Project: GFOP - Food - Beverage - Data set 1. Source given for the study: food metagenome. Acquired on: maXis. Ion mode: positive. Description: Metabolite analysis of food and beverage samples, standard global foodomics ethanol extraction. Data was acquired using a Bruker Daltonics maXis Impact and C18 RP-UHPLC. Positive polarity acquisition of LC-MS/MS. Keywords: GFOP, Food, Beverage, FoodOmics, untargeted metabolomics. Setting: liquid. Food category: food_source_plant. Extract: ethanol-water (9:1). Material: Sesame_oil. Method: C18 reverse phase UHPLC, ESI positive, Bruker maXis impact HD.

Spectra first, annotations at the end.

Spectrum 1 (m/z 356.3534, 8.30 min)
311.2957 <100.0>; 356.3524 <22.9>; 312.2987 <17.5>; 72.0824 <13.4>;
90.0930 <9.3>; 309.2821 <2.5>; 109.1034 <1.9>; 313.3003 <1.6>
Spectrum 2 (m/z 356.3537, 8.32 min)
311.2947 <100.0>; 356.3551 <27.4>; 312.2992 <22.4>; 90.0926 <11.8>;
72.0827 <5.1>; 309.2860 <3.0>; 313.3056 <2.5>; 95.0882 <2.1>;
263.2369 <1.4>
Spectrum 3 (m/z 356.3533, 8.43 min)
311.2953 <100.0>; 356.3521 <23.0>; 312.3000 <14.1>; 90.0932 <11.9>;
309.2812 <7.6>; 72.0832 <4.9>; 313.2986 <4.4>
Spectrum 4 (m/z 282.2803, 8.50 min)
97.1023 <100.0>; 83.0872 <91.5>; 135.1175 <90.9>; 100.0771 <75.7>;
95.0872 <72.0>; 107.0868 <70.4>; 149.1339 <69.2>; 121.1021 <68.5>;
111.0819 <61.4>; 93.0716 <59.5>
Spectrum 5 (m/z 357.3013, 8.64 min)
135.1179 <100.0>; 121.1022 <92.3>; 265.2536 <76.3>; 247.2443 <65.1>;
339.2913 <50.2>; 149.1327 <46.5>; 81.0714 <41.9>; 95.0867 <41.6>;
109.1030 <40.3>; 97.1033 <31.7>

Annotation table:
1 (356.3534): Composition C22H46NO2+; not identified further. Class: Fatty Acyls.
2 (356.3537): Likely formula C22H45NO2 ([M+H]+, ion C22H46NO2+). Confidence 1.00.
Chance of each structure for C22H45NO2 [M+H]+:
2-(dimethylamino)ethyl octadecanoate, CCCCCCCCCCCCCCCCCC(=O)OCCN(C)C 34%
1-(dimethylamino)ethyl octadecanoate, CCCCCCCCCCCCCCCCCC(=O)OC(C)N(C)C 5%
something else 61%
3 (356.3533): Composition C22H46NO2+; not identified further.
4 (282.2803): Composition C18H36NO+; not identified further. Confidence 1.00.
5 (357.3013): C21H40O4, seen as [M+H]+: MG 18:1.
